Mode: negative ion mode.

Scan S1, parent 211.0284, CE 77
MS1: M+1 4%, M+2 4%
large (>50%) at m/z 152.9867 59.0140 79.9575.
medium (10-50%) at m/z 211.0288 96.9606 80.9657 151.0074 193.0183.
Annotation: Composition C6H11O6S-; not identified further. Confidence 0.97. Observed at 2.0 min.
Fragment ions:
- m/z 59.0140 C2H3O2-
- m/z 80.9657 HO3S-
- m/z 96.9606 HO4S-
- m/z 151.0074 C4H7O4S- (C2H4O2 lost)
- m/z 152.9867 C3H5O5S- (C3H6O lost)
- m/z 193.0183 C6H9O5S- (H2O lost)
- m/z 211.0288 C6H11O6S- precursor

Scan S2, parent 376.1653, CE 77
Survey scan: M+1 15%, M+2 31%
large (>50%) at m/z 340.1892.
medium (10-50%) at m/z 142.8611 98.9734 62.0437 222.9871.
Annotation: C16H27ClN3O5-; most likely C16H27N3O5 as [M+Cl]-. No structure assigned. Another ion of the same compound would help confirm this. Confidence 0.91. Observed at 2.1 min.
Fragment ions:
- m/z 340.1892 C16H26N3O5- (HCl lost)

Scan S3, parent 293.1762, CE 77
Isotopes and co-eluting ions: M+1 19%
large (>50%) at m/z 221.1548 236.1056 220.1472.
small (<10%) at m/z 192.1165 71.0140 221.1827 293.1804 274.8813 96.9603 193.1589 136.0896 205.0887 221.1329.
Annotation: Not annotated. Observed at 2.1 min.

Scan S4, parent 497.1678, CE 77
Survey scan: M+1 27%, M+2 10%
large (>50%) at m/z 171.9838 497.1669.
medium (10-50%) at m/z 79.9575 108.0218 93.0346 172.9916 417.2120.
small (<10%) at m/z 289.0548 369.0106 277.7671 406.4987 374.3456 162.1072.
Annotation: C24H33O7S2-; most likely C24H34O7S2 as [M-H]-. No structure assigned. Class: Benzene and substituted derivatives. Confidence 0.99. Observed at 2.1 min.
Fragment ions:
- m/z 93.0346 C6H5O-
- m/z 108.0218 C6H4O2-•
- m/z 171.9838 C6H4O4S-•
- m/z 172.9916 C6H5O4S-
- m/z 417.2120 C24H33O4S- (SO3 lost)
- m/z 497.1669 C24H33O7S2- precursor
Structure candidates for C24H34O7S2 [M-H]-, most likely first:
- 22% 4-dodecyl-2-(4-sulfophenoxy)benzenesulfonic acid, CCCCCCCCCCCCc1ccc(S(=O)(=O)O)c(Oc2ccc(S(=O)(=O)O)cc2)c1
- 7% 2-dodecyl-4-(4-sulfophenoxy)benzenesulfonic acid, CCCCCCCCCCCCc1cc(Oc2ccc(S(=O)(=O)O)cc2)ccc1S(=O)(=O)O
- 7% 2-dodecyl-6-(4-sulfophenoxy)benzenesulfonic acid, CCCCCCCCCCCCc1cccc(Oc2ccc(S(=O)(=O)O)cc2)c1S(=O)(=O)O
- 5% 2-dodecyl-3-(2-sulfophenoxy)benzenesulfonic acid, CCCCCCCCCCCCc1c(Oc2ccccc2S(=O)(=O)O)cccc1S(=O)(=O)O
- 4% 5-dodecyl-2-(4-sulfophenoxy)benzenesulfonic acid, CCCCCCCCCCCCc1ccc(Oc2ccc(S(=O)(=O)O)cc2)c(S(=O)(=O)O)c1
- 55% something else

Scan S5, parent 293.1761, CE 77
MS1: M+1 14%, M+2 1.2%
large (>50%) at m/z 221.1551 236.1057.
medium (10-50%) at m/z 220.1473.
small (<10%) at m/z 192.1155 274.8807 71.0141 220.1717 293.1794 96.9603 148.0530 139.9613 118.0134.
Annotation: No annotation. Observed at 2.4 min.

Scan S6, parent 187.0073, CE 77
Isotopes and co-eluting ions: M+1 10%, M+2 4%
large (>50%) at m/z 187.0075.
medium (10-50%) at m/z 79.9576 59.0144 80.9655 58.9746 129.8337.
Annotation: C7H7O4S-; most likely C7H8O4S as [M-H]-. No structure assigned. Confidence 0.89. Observed at 2.7 min.
Fragment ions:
- m/z 59.0144 C2H3O2-
- m/z 80.9655 HO3S-
- m/z 187.0075 C7H7O4S- precursor
Structure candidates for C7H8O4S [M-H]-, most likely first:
- 8% o-cresol sulfate, Cc1ccccc1OS(=O)(=O)O
- 5% 1-methyl-4-oxocyclohexa-2,5-diene-1-sulfonic acid, CC1(S(=O)(=O)O)C=CC(=O)C=C1
- 5% 6-methyl-3-oxocyclohexa-1,5-diene-1-sulfonic acid, CC1=CCC(=O)C=C1S(=O)(=O)O
- 82% something else

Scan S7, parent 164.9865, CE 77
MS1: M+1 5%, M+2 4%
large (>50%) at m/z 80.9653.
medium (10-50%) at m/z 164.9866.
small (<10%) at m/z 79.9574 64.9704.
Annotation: C4H5O5S-; most likely C4H6O5S as [M-H]-. No structure assigned. Confidence 0.99. Observed at 2.8 min.
Fragment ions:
- m/z 80.9653 HO3S- (C4H4O2 lost)
- m/z 164.9866 C4H5O5S- precursor
Structure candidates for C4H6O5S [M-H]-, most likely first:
- 20% 5-oxooxolane-3-sulfonic acid, O=C1CC(S(=O)(=O)O)CO1
- 10% 5-oxooxolane-2-sulfonic acid, O=C1CCC(S(=O)(=O)O)O1
- 4% 2-oxooxolane-3-sulfonic acid, O=C1OCCC1S(=O)(=O)O
- 66% something else

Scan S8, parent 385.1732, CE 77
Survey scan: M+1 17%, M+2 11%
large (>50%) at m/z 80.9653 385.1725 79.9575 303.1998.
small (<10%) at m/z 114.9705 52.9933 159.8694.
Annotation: Composition C16H33O6S2-; not identified further. Confidence 0.99. Observed at 2.8 min.
Fragment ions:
- m/z 80.9653 HO3S-
- m/z 303.1998 C16H31O3S- (H2O3S lost)
- m/z 385.1725 C16H33O6S2- precursor

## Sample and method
Sample origin: Escherichia coli
Instrument: Thermo Orbitrap Exploris 240
Treatment: untreated growth control
Material: bacterial cell pellet
Time: 0 h
Strain: clinical isolate
Study: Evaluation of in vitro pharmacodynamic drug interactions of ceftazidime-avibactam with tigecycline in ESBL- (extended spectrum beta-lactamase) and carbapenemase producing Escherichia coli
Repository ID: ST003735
